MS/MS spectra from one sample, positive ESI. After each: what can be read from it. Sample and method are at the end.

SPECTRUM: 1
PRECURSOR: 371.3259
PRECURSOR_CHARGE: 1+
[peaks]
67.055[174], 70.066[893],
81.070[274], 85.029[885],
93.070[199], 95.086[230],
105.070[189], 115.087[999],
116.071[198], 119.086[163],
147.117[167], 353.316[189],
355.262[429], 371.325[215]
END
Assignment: The ion is C21H43N2O3+. Likely class: Carboxylic acids and derivatives. Eluted at 2.8 min.
Peak formulas, by exact mass: m/z 67.055 C5H7+ | m/z 70.066 C4H8N+ | m/z 81.070 C6H9+ | m/z 85.029 C4H5O2+ | m/z 93.070 C7H9+ | m/z 95.086 C7H11+ | m/z 105.070 C8H9+ | m/z 115.087 C5H11N2O+ | m/z 116.071 C5H10NO2+ | m/z 119.086 C9H11+ | m/z 147.117 C11H15+ | m/z 353.316 C21H41N2O2+ loss of H2O | m/z 371.325 C21H43N2O3+ precursor

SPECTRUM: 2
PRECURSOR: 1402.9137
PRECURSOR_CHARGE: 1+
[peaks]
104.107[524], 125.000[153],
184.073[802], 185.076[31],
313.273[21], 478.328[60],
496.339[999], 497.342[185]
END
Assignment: No annotation. Eluted at 2.9 min.

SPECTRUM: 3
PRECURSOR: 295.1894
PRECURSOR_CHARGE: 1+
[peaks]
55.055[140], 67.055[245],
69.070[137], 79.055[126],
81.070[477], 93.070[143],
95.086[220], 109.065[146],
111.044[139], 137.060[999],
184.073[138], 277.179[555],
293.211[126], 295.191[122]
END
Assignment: The ion is C17H27O4+. Eluted at 2.7 min.
Peak formulas, by exact mass: m/z 55.055 C4H7+ | m/z 67.055 C5H7+ | m/z 69.070 C5H9+ | m/z 79.055 C6H7+ | m/z 81.070 C6H9+ | m/z 93.070 C7H9+ | m/z 95.086 C7H11+ | m/z 109.065 C7H9O+ | m/z 111.044 C6H7O2+ | m/z 137.060 C8H9O2+ | m/z 184.073 C9H12O4+• | m/z 277.179 C17H25O3+ loss of H2O | m/z 295.191 C17H27O4+ precursor

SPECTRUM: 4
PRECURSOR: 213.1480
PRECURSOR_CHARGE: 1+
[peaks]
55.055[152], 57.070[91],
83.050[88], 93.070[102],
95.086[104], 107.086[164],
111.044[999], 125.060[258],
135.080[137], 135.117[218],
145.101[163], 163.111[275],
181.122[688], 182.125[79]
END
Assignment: The ion is C12H21O3+. Eluted at 2.9 min.
Peak formulas, by exact mass: m/z 55.055 C4H7+ | m/z 57.070 C4H9+ | m/z 83.050 C5H7O+ | m/z 93.070 C7H9+ | m/z 95.086 C7H11+ | m/z 107.086 C8H11+ | m/z 111.044 C6H7O2+ | m/z 125.060 C7H9O2+ loss of C5H12O | m/z 135.080 C9H11O+ loss of C3H10O2 | m/z 135.117 C10H15+ loss of C2H6O3 | m/z 145.101 C11H13+ loss of CH8O3 | m/z 163.111 C11H15O+ loss of CH6O2 | m/z 181.122 C11H17O2+ loss of CH4O

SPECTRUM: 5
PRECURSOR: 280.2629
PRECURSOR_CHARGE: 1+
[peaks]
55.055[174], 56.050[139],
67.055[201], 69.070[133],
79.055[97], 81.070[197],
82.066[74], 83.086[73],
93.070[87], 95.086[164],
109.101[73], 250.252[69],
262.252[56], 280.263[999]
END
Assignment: The ion is C18H34NO+. Eluted at 2.8 min.
Peak formulas, by exact mass: m/z 55.055 C4H7+ | m/z 56.050 C3H6N+ | m/z 67.055 C5H7+ | m/z 69.070 C5H9+ | m/z 79.055 C6H7+ | m/z 81.070 C6H9+ | m/z 82.066 C5H8N+ | m/z 83.086 C6H11+ | m/z 93.070 C7H9+ | m/z 95.086 C7H11+ | m/z 109.101 C8H13+ | m/z 262.252 C18H32N+ loss of H2O | m/z 280.263 C18H34NO+ precursor

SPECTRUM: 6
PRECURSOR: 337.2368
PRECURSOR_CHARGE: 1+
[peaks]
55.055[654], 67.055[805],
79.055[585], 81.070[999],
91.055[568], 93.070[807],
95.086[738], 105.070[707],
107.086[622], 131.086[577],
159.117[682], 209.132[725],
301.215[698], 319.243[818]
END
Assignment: The ion is C20H33O4+. Eluted at 2.6 min.
Ranked candidates: PGB1, CCCCCC(O)C=CC1=C(CCCCCCC(=O)O)C(=O)CC1 as [M+H]+: 0.30 | dinoprost, CCCCCC(O)C=CC1C(O)CC(O)C1CC=CCCCC(=O)O as [M+H-H2O]+: 0.12 | something else: 0.58
Peak formulas, by exact mass: m/z 55.055 C4H7+ | m/z 67.055 C5H7+ | m/z 79.055 C6H7+ | m/z 81.070 C6H9+ | m/z 91.055 C7H7+ | m/z 93.070 C7H9+ | m/z 95.086 C7H11+ | m/z 105.070 C8H9+ | m/z 107.086 C8H11+ | m/z 131.086 C10H11+ | m/z 159.117 C12H15+ | m/z 301.215 C20H29O2+ loss of 2 H2O

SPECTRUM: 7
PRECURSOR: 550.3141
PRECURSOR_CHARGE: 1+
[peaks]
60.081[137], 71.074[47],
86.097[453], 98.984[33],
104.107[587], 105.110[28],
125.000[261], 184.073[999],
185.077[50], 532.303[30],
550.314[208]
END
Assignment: The ion is C26H49NO9P+. Eluted at 2.7 min.
Peak formulas, by exact mass: m/z 60.081 C3H10N+ | m/z 86.097 C5H12N+ | m/z 104.107 C5H14NO+ | m/z 125.000 C2H6O4P+ | m/z 184.073 C5H15NO4P+ | m/z 550.314 C26H49NO9P+ precursor

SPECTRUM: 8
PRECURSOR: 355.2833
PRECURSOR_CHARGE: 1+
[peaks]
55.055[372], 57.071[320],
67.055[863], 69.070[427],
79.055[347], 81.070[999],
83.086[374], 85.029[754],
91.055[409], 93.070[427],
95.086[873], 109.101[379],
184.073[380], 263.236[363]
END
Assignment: Formula C21H38O4 ([M+H]+), rings plus double bonds: 3. No structure assigned. Eluted at 3.2 min.
Peak formulas, by exact mass: m/z 55.055 C4H7+ | m/z 57.071 C4H9+ | m/z 67.055 C5H7+ | m/z 69.070 C5H9+ | m/z 79.055 C6H7+ | m/z 81.070 C6H9+ | m/z 83.086 C6H11+ | m/z 85.029 C4H5O2+ | m/z 91.055 C7H7+ | m/z 93.070 C7H9+ | m/z 95.086 C7H11+ | m/z 109.101 C8H13+ | m/z 263.236 C18H31O+ loss of C3H8O3

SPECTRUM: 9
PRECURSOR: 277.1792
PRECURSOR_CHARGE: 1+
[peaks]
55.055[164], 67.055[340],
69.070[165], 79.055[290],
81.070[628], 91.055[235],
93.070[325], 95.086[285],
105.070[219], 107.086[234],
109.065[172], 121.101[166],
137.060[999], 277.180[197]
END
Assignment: The ion is C17H25O3+. Possibly an in-source product of scan 3. Eluted at 2.8 min.
Peak formulas, by exact mass: m/z 55.055 C4H7+ | m/z 67.055 C5H7+ | m/z 69.070 C5H9+ | m/z 79.055 C6H7+ | m/z 81.070 C6H9+ | m/z 91.055 C7H7+ | m/z 93.070 C7H9+ | m/z 95.086 C7H11+ | m/z 105.070 C8H9+ | m/z 107.086 C8H11+ | m/z 109.065 C7H9O+ | m/z 121.101 C9H13+ | m/z 137.060 C8H9O2+ | m/z 277.180 C17H25O3+ precursor

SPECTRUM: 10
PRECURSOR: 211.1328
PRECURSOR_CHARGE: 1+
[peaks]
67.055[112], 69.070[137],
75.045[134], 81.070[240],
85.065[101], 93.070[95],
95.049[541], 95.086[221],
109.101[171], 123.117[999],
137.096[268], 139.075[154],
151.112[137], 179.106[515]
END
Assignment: The ion is C12H19O3+. Eluted at 2.6 min.
Peak formulas, by exact mass: m/z 67.055 C5H7+ | m/z 69.070 C5H9+ | m/z 75.045 C3H7O2+ | m/z 81.070 C6H9+ | m/z 85.065 C5H9O+ | m/z 93.070 C7H9+ | m/z 95.049 C6H7O+ | m/z 95.086 C7H11+ | m/z 109.101 C8H13+ | m/z 123.117 C9H15+ loss of C3H4O3 | m/z 137.096 C9H13O+ loss of C3H6O2 | m/z 139.075 C8H11O2+ loss of C4H8O | m/z 151.112 C10H15O+ loss of C2H4O2 | m/z 179.106 C11H15O2+ loss of CH4O

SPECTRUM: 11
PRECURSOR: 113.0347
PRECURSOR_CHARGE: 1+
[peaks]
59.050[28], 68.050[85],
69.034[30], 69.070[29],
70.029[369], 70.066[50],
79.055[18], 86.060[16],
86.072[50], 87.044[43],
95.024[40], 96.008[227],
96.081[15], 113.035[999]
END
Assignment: Ion C4H5N2O2+, likely [M+H]+ of C4H4N2O2; structure open. Eluted at 3.3 min.
Ranked candidates for C4H4N2O2 [M+H]+: Uracil, O=c1cc[nH]c(=O)[nH]1: 0.41 | something else: 0.59
Peak formulas, by exact mass: m/z 70.029 C3H4NO+ loss of HNCO | m/z 95.024 C4H3N2O+ loss of H2O | m/z 96.008 C4H2NO2+ loss of NH3 | m/z 113.035 C4H5N2O2+ precursor

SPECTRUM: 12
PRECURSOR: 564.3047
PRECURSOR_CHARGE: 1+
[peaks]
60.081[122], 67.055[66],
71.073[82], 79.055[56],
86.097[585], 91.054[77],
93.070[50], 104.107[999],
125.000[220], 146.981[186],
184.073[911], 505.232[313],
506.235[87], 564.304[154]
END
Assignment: The ion is C28H48NNaO7P+. Eluted at 2.8 min.
Peak formulas, by exact mass: m/z 60.081 C3H10N+ | m/z 67.055 C5H7+ | m/z 79.055 C6H7+ | m/z 86.097 C5H12N+ | m/z 91.054 C7H7+ | m/z 93.070 C7H9+ | m/z 104.107 C5H14NO+ | m/z 146.981 C2H5NaO4P+ | m/z 505.232 C25H39NaO7P+ loss of C3H9N | m/z 564.304 C28H48NNaO7P+ precursor

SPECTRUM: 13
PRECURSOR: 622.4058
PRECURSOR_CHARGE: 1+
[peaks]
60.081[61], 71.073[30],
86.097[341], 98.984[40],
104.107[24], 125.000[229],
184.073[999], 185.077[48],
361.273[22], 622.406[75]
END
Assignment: Ion C31H61NO9P+, likely [M]+ of C31H61NO9P; structure open. Eluted at 3.1 min.
Peak formulas, by exact mass: m/z 60.081 C3H10N+ | m/z 86.097 C5H12N+ | m/z 98.984 H4O4P+ | m/z 125.000 C2H6O4P+ | m/z 184.073 C5H15NO4P+ | m/z 622.406 C31H61NO9P+ precursor

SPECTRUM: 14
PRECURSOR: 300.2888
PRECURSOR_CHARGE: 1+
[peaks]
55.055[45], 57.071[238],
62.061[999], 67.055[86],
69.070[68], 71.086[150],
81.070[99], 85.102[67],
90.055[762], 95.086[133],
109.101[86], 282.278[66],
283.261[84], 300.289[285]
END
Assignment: N-acylethanolamine; NAE 16:0; C18H37NO2; [M+H]+. Eluted at 3.1 min.
Peak formulas, by exact mass: m/z 55.055 C4H7+ | m/z 57.071 C4H9+ | m/z 62.061 C2H8NO+ | m/z 67.055 C5H7+ | m/z 69.070 C5H9+ | m/z 71.086 C5H11+ | m/z 81.070 C6H9+ | m/z 85.102 C6H13+ | m/z 90.055 C3H8NO2+ | m/z 95.086 C7H11+ | m/z 109.101 C8H13+ | m/z 282.278 C18H36NO+ loss of H2O | m/z 300.289 C18H38NO2+ precursor

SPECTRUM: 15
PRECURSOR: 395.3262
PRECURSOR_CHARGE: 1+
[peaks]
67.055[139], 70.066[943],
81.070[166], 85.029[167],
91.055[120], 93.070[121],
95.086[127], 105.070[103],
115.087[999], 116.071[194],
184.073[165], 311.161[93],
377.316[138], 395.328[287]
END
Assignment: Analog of FA 18:2 amide of lysine; mass difference -14.0157, -CH2. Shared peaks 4, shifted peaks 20. Ion C23H43N2O3+, neutral C23H42N2O3. Treat the relationship as a lead only. Eluted at 2.8 min.
Peak formulas, by exact mass: m/z 67.055 C5H7+ | m/z 70.066 C4H8N+ | m/z 81.070 C6H9+ | m/z 91.055 C7H7+ | m/z 93.070 C7H9+ | m/z 95.086 C7H11+ | m/z 105.070 C8H9+ | m/z 115.087 C5H11N2O+ | m/z 116.071 C5H10NO2+ | m/z 377.316 C23H41N2O2+ loss of H2O | m/z 395.328 C23H43N2O3+ precursor

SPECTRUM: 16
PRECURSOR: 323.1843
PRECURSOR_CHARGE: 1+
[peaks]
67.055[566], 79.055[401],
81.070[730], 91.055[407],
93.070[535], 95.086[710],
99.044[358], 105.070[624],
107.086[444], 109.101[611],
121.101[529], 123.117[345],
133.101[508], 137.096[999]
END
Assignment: Best ion formula, uncertain: C18H27O5+. Eluted at 2.9 min.
Peak formulas, by exact mass: m/z 67.055 C5H7+ | m/z 79.055 C6H7+ | m/z 81.070 C6H9+ | m/z 91.055 C7H7+ | m/z 93.070 C7H9+ | m/z 95.086 C7H11+ | m/z 99.044 C5H7O2+ | m/z 105.070 C8H9+ | m/z 107.086 C8H11+ | m/z 109.101 C8H13+ | m/z 121.101 C9H13+ | m/z 123.117 C9H15+ | m/z 133.101 C10H13+ | m/z 137.096 C9H13O+

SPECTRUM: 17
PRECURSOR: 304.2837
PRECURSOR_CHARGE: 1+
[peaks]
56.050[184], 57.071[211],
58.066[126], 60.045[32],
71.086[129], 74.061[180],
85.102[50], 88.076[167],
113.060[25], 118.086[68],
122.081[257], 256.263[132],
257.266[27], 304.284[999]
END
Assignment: The ion is C17H38NO3+. Eluted at 2.7 min.
Peak formulas, by exact mass: m/z 56.050 C3H6N+ | m/z 57.071 C4H9+ | m/z 58.066 C3H8N+ | m/z 60.045 C2H6NO+ | m/z 71.086 C5H11+ | m/z 74.061 C3H8NO+ | m/z 85.102 C6H13+ | m/z 88.076 C4H10NO+ | m/z 113.060 C6H9O2+ | m/z 118.086 C5H12NO2+ | m/z 122.081 C4H12NO3+ | m/z 256.263 C16H34NO+ loss of CH4O2 | m/z 304.284 C17H38NO3+ precursor

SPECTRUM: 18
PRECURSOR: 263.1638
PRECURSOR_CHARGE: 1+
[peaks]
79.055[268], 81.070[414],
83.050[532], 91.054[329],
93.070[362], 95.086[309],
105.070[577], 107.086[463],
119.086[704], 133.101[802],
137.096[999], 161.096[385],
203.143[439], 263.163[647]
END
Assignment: Unassigned. Eluted at 2.7 min.

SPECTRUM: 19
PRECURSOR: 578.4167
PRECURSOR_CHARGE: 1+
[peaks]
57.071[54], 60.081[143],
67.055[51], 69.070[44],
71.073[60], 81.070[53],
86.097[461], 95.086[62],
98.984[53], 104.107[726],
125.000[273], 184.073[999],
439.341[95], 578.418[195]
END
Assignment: LPC 22:1, C30H60NO7P, [M+H]+; lysophosphatidylcholine by its class-specific fragments. Eluted at 3.2 min.
Peak formulas, by exact mass: m/z 57.071 C4H9+ | m/z 60.081 C3H10N+ | m/z 67.055 C5H7+ | m/z 69.070 C5H9+ | m/z 81.070 C6H9+ | m/z 86.097 C5H12N+ | m/z 95.086 C7H11+ | m/z 98.984 H4O4P+ | m/z 104.107 C5H14NO+ | m/z 125.000 C2H6O4P+ | m/z 184.073 C5H15NO4P+ | m/z 578.418 C30H61NO7P+ precursor

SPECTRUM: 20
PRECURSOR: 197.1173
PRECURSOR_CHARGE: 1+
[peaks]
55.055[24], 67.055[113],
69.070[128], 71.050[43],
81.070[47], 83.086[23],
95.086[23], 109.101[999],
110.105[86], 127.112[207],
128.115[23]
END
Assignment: The ion is C11H17O3+. Eluted at 2.6 min.
Peak formulas, by exact mass: m/z 67.055 C5H7+ | m/z 69.070 C5H9+ | m/z 71.050 C4H7O+ | m/z 81.070 C6H9+ | m/z 109.101 C8H13+ loss of C3H4O3 | m/z 127.112 C8H15O+ loss of C3H2O2

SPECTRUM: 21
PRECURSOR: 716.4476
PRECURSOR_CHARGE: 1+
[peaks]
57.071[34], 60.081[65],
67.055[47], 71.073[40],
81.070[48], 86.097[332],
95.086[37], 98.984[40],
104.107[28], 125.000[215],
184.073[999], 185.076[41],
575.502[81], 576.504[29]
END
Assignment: The ion is C35H68NNaO10P+. This ion alone may not settle the call. Eluted at 3.2 min.
Peak formulas, by exact mass: m/z 60.081 C3H10N+ | m/z 67.055 C5H7+ | m/z 81.070 C6H9+ | m/z 86.097 C5H12N+

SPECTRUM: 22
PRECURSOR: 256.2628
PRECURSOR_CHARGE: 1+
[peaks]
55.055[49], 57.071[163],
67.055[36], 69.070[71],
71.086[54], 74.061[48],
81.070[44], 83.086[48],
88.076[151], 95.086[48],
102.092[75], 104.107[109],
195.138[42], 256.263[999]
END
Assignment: The ion is C16H34NO+. Eluted at 3.2 min.
Ranked candidates: Palmitamide, CCCCCCCCCCCCCCCC(N)=O as [M+H]+: 0.12 | hexadec-11-en-2-one, CCCCC=CCCCCCCCCC(C)=O as [M+NH4]+: 0.06 | something else: 0.82
Peak formulas, by exact mass: m/z 55.055 C4H7+ | m/z 57.071 C4H9+ | m/z 67.055 C5H7+ | m/z 69.070 C5H9+ | m/z 71.086 C5H11+ | m/z 74.061 C3H8NO+ | m/z 81.070 C6H9+ | m/z 83.086 C6H11+ | m/z 88.076 C4H10NO+ | m/z 95.086 C7H11+ | m/z 102.092 C5H12NO+ | m/z 104.107 C5H14NO+ | m/z 256.263 C16H34NO+ precursor

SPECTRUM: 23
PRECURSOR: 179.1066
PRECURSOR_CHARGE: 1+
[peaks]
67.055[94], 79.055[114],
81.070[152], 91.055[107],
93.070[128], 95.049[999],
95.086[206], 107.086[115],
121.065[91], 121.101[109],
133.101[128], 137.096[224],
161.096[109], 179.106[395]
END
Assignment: The ion is C11H15O2+. Eluted at 2.6 min.
Peak formulas, by exact mass: m/z 67.055 C5H7+ | m/z 79.055 C6H7+ | m/z 81.070 C6H9+ loss of C5H6O2 | m/z 91.055 C7H7+ loss of C4H8O2 | m/z 93.070 C7H9+ loss of C4H6O2 | m/z 95.049 C6H7O+ loss of C5H8O | m/z 95.086 C7H11+ loss of C4H4O2 | m/z 107.086 C8H11+ loss of C3H4O2 | m/z 121.065 C8H9O+ loss of C3H6O | m/z 121.101 C9H13+ loss of C2H2O2 | m/z 133.101 C10H13+ loss of CH2O2 | m/z 137.096 C9H13O+ loss of C2H2O | m/z 161.096 C11H13O+ loss of H2O | m/z 179.106 C11H15O2+ precursor

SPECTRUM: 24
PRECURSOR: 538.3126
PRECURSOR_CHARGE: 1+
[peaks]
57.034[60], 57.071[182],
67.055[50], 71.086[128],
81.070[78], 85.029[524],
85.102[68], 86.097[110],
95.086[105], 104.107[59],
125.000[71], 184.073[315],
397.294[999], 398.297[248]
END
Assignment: The ion is C25H49NO9P+. Eluted at 3.0 min.
Peak formulas, by exact mass: m/z 57.034 C3H5O+ | m/z 57.071 C4H9+ | m/z 67.055 C5H7+ | m/z 71.086 C5H11+ | m/z 81.070 C6H9+ | m/z 85.029 C4H5O2+ | m/z 85.102 C6H13+ | m/z 86.097 C5H12N+ | m/z 95.086 C7H11+ | m/z 104.107 C5H14NO+ | m/z 125.000 C2H6O4P+ | m/z 184.073 C5H15NO4P+ | m/z 397.294 C23H41O5+

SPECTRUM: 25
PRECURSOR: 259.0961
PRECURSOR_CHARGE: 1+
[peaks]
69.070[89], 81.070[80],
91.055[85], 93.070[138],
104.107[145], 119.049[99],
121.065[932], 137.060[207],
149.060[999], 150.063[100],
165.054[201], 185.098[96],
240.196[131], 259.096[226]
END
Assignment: The ion is C15H15O4+. Eluted at 2.7 min.
Peak formulas, by exact mass: m/z 69.070 C5H9+ | m/z 81.070 C6H9+ | m/z 91.055 C7H7+ | m/z 93.070 C7H9+ | m/z 119.049 C8H7O+ | m/z 121.065 C8H9O+ | m/z 137.060 C8H9O2+ | m/z 149.060 C9H9O2+ | m/z 165.054 C9H9O3+ loss of C6H6O | m/z 259.096 C15H15O4+ precursor

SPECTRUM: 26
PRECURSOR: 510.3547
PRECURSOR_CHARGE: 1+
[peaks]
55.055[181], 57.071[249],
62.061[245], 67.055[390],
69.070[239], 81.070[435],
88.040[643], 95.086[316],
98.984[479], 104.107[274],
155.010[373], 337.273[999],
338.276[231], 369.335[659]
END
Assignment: The ion is C25H53NO7P+. Eluted at 3.3 min.
Peak formulas, by exact mass: m/z 55.055 C4H7+ | m/z 57.071 C4H9+ | m/z 62.061 C2H8NO+ | m/z 67.055 C5H7+ | m/z 69.070 C5H9+ | m/z 81.070 C6H9+ | m/z 88.040 C3H6NO2+ | m/z 95.086 C7H11+ | m/z 98.984 H4O4P+ | m/z 104.107 C5H14NO+ | m/z 155.010 C3H8O5P+ | m/z 369.335 C23H45O3+

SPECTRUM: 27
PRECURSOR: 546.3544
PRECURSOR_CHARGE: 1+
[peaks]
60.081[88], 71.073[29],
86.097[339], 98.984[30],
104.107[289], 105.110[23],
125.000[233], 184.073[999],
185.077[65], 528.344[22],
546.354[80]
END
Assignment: lysophosphatidylcholine; LPC 20:3; C28H52NO7P; [M+H]+. Double-bond position and branching are not determined. Eluted at 2.9 min.
Peak formulas, by exact mass: m/z 60.081 C3H10N+ | m/z 86.097 C5H12N+ | m/z 104.107 C5H14NO+ | m/z 125.000 C2H6O4P+ | m/z 184.073 C5H15NO4P+ | m/z 546.354 C28H53NO7P+ precursor

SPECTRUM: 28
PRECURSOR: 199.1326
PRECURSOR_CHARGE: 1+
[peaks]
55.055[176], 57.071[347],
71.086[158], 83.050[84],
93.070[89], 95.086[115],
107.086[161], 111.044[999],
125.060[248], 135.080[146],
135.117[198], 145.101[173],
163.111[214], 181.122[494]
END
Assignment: The ion is C11H19O3+. Eluted at 2.7 min.
Peak formulas, by exact mass: m/z 55.055 C4H7+ | m/z 57.071 C4H9+ | m/z 71.086 C5H11+ | m/z 83.050 C5H7O+ | m/z 93.070 C7H9+ | m/z 95.086 C7H11+ | m/z 107.086 C8H11+ loss of C3H8O3 | m/z 111.044 C6H7O2+ loss of C5H12O | m/z 125.060 C7H9O2+ loss of C4H10O | m/z 135.080 C9H11O+ loss of C2H8O2 | m/z 135.117 C10H15+ loss of CH2O2 + H2O | m/z 145.101 C11H13+ loss of 3 H2O | m/z 163.111 C11H15O+ loss of 2 H2O | m/z 181.122 C11H17O2+ loss of H2O

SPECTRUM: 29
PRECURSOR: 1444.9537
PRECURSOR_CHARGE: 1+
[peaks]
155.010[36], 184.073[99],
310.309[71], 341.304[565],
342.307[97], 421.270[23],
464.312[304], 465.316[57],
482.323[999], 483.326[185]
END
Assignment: Unassigned. Eluted at 3.1 min.

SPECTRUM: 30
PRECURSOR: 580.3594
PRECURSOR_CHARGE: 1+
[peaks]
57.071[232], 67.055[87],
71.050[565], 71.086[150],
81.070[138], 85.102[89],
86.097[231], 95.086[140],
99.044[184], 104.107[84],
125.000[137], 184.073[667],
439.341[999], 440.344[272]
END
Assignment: The ion is C28H55NO9P+. Eluted at 3.1 min.
Peak formulas, by exact mass: m/z 57.071 C4H9+ | m/z 67.055 C5H7+ | m/z 71.050 C4H7O+ | m/z 71.086 C5H11+ | m/z 81.070 C6H9+ | m/z 85.102 C6H13+ | m/z 86.097 C5H12N+ | m/z 95.086 C7H11+ | m/z 99.044 C5H7O2+ | m/z 104.107 C5H14NO+ | m/z 125.000 C2H6O4P+ | m/z 184.073 C5H15NO4P+ | m/z 439.341 C26H47O5+

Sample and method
Species: Mus musculus
Mass spectrometer: Q Exactive Plus
Health: acute Chagas disease
Treatment: infected, carnitine
Material: liver
Time: 17 days after infection
Strain: C3H/HeJ
Method: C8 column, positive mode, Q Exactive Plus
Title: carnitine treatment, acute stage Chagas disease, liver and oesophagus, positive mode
